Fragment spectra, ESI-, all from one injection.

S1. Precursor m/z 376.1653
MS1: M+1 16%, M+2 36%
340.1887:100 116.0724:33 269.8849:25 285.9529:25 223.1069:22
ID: Likely formula C16H27N3O5 ([M+Cl]-, ion C16H27ClN3O5-). This ion alone may not settle the call. Confidence 0.91. Retention time: 140 s. Collision energy 77.
Assigned peaks: 116.0724 = C5H10NO2- | 340.1887 = C16H26N3O5- (HCl lost)

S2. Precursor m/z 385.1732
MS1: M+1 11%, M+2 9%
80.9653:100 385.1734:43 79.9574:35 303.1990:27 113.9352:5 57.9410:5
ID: Composition C16H33O6S2-; not identified further. Confidence 0.99. Retention time: 140 s. Collision energy 77.
Assigned peaks: 80.9653 = HO3S- | 385.1734 = C16H33O6S2- precursor

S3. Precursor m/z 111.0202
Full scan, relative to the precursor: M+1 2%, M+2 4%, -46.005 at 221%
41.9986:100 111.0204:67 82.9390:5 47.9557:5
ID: Composition C4H3N2O2-; not identified further. Confidence 1.00. Retention time: 140 s. Collision energy 77.
Assigned peaks: 41.9986 = CNO- (C3H3NO lost) | 111.0204 = C4H3N2O2- precursor

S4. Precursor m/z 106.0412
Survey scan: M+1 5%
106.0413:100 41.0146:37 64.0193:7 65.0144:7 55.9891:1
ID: Composition C5H4N3-; not identified further. Possibly formed in the source. Confidence 1.00. Retention time: 141 s. Collision energy 77.
Assigned peaks: 64.0193 = C4H2N- (CH2N2 lost) | 65.0144 = C3HN2- (C2H3N lost) | 106.0413 = C5H4N3- precursor

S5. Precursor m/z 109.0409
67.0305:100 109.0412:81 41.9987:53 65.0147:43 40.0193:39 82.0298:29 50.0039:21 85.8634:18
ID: Likely formula C5H6N2O ([M-H]-, ion C5H5N2O-). Confidence 0.98. Retention time: 141 s. Collision energy 77.
Possible structures for C5H6N2O [M-H]- (probability): N-[(Z)-2-cyanoethenyl]acetamide, CC(=O)NC=CC#N (0.30) | N-(1-cyanoethenyl)acetamide, C=C(C#N)NC(C)=O (0.08) | none of these (0.62)
Assigned peaks: 40.0193 = C2H2N- (C3H3NO lost) | 41.9987 = CNO- (C4H5N lost) | 50.0039 = C3N- (C2H5NO lost) | 65.0147 = C3HN2- (C2H4O lost) | 67.0305 = C3H3N2- (C2H2O lost) | 82.0298 = C4H4NO- (HCN lost) | 109.0412 = C5H5N2O- precursor

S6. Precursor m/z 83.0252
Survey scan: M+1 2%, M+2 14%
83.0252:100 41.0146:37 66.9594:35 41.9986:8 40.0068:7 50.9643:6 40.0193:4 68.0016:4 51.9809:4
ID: Likely formula C3H4N2O ([M-H]-, ion C3H3N2O-). Confidence 0.98. Retention time: 142 s. Collision energy 77.
Possible structures for C3H4N2O [M-H]- (probability): N-cyanoacetamide, CC(=O)NC#N (0.24) | none of these (0.76)
Assigned peaks: 40.0193 = C2H2N- (HNCO lost) | 41.9986 = CNO- (C2H3N lost) | 68.0016 = C2N2O-• | 83.0252 = C3H3N2O- precursor

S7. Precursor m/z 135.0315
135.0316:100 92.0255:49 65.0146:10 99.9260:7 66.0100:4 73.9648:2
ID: Composition C5H3N4O-; not identified further. Likely class: Imidazopyrimidines. Confidence 1.00. Retention time: 143 s. Collision energy 77.
Assigned peaks: 65.0146 = C3HN2- (C2H2N2O lost) | 92.0255 = C4H2N3- (HNCO lost) | 135.0316 = C5H3N4O- precursor

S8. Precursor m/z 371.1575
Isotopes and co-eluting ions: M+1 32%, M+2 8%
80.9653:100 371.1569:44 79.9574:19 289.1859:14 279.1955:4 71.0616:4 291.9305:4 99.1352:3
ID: Likely formula C15H32O6S2 ([M-H]-, ion C15H31O6S2-). Confidence 0.99. Retention time: 143 s. Collision energy 77.
Possible structures for C15H32O6S2 [M-H]- (probability): pentadecane-7,8-disulfonic acid, CCCCCCCC(C(CCCCCC)S(=O)(=O)O)S(=O)(=O)O (0.06) | CCCCCCCCCCCCCC(CS(=O)(=O)O)S(=O)(=O)O (in silico) (0.05) | none of these (0.89)
Assigned peaks: 80.9653 = HO3S- | 371.1569 = C15H31O6S2- precursor

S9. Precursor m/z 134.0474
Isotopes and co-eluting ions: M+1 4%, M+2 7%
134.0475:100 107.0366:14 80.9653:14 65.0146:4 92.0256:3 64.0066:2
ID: Composition C5H4N5-; not identified further. Possibly formed in the source. Confidence 1.00. Retention time: 144 s. Collision energy 77.
Assigned peaks: 64.0066 = C3N2-• | 65.0146 = C3HN2- (C2H3N3 lost) | 92.0256 = C4H2N3- (CH2N2 lost) | 107.0366 = C4H3N4- (HCN lost) | 134.0475 = C5H4N5- precursor

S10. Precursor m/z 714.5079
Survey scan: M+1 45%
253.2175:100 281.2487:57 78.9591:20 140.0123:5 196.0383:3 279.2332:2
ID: Fragments are those of a phosphatidylethanolamine. Mass fits PE 16:1_18:1, C39H74NO8P, as [M-H]-. Retention time: 144 s. Collision energy 77.
Assigned peaks: 78.9591 = O3P- | 140.0123 = C2H7NO4P- | 253.2175 = C16H29O2- | 281.2487 = C18H33O2-

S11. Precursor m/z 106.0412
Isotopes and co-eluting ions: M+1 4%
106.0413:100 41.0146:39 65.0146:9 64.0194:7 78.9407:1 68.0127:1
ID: Likely formula C5H5N3 ([M-H]-, ion C5H4N3-). Confidence 0.90. Retention time: 144 s. Collision energy 77.
Possible structures for C5H5N3 [M-H]- (probability): 5-ethynyl-1H-imidazol-2-amine, C#Cc1cnc(N)[nH]1 (0.11) | CC(CC#N)=NC#N (in silico) (0.04) | none of these (0.85)
Assigned peaks: 64.0194 = C4H2N- (CH2N2 lost) | 65.0146 = C3HN2- (C2H3N lost) | 106.0413 = C5H4N3- precursor

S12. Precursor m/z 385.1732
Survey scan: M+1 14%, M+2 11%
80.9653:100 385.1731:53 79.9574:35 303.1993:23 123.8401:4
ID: Composition C16H33O6S2-; not identified further. Confidence 0.99. Retention time: 144 s. Collision energy 77.
Assigned peaks: 80.9653 = HO3S- | 303.1993 = C16H31O3S- (H2O3S lost) | 385.1731 = C16H33O6S2- precursor

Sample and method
Species: Escherichia coli
Mass spectrometer: Thermo Orbitrap Exploris 240
Sample: material: bacterial cell pellet; treatment: untreated growth control; time: 0 h; strain: clinical isolate
Data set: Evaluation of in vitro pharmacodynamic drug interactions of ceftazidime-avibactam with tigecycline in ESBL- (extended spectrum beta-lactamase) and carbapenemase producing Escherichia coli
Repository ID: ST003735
